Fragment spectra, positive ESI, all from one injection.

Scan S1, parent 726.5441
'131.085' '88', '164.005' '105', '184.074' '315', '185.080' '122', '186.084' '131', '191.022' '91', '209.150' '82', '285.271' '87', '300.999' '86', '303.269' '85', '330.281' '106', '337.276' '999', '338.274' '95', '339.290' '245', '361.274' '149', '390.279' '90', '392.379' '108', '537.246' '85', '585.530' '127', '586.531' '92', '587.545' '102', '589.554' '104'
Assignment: Composition C41H77NO7P+; not identified further. Class: Glycerophospholipids. RT = 8.6 min.
Assigned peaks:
  131.085 = C10H11+
  184.074 = C5H15NO4P+
  185.080 = C9H13O4+
  303.269 = C21H35O+
  330.281 = C22H36NO+
  339.290 = C21H39O3+
  361.274 = C23H37O3+
  586.531 = C35H73NO3P+
  589.554 = C39H73O3+

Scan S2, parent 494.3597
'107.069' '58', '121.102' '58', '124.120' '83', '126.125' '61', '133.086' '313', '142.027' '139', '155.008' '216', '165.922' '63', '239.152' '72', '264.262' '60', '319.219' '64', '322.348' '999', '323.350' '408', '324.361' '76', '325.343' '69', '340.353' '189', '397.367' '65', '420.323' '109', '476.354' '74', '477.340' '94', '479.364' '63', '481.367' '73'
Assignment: Composition C25H53NO6P+; not identified further. Class: Glycerophospholipids. RT = 7.7 min.
Assigned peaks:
  322.348 = C22H44N+
  324.361 = C22H46N+
  397.367 = C25H49O3+ (loss of H4NO3P)
  420.323 = C22H47NO4P+ (loss of C3H6O2)

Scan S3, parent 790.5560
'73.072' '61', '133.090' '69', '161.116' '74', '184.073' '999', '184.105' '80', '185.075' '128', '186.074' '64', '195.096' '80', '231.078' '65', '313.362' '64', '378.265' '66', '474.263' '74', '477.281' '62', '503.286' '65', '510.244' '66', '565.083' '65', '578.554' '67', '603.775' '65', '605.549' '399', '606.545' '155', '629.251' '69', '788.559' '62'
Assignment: PS 36:1, C42H80NO10P, [M+H]+; phosphatidylserine by its class-specific fragments. RT = 6.1 min.
Assigned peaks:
  231.078 = C10H16O4P+
  378.265 = C22H36NO4+
  474.263 = C23H41NO7P+
  477.281 = C20H46O10P+
  510.244 = C22H41NO10P+
  605.549 = C39H73O4+
  606.545 = C38H72NO4+

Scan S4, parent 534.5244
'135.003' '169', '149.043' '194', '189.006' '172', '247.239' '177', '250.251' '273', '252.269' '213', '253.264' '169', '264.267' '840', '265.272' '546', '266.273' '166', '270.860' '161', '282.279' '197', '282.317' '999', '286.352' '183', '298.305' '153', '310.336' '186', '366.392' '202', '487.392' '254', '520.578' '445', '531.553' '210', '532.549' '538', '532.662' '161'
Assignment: Lipid: Cer 35:1;O2 (C35H69NO3, [M+H-H2O]+). RT = 11.6 min.
Assigned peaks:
  252.269 = C17H34N+
  264.267 = C18H34N+
  282.279 = C18H36NO+
  282.317 = C19H40N+

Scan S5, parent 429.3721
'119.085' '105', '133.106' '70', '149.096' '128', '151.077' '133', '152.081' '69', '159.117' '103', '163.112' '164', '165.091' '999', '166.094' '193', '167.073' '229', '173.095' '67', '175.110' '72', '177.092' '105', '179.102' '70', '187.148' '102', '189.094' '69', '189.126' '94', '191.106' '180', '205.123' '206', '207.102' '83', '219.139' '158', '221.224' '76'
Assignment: Composition C29H49O2+; not identified further. RT = 10.0 min.
Assigned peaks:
  119.085 = C9H11+
  149.096 = C10H13O+
  159.117 = C12H15+
  163.112 = C11H15O+
  165.091 = C10H13O2+
  173.095 = C12H13O+
  177.092 = C11H13O2+
  187.148 = C14H19+
  189.126 = C13H17O+
  191.106 = C12H15O2+
  219.139 = C14H19O2+

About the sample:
Study organism: Pseudomonas aeruginosa group
Acquired on: maXis
This injection: material: sputum culture in artificial CF medium; health: cystic fibrosis; setting: pH 8
Study: WinCF pH Experiments
Accession: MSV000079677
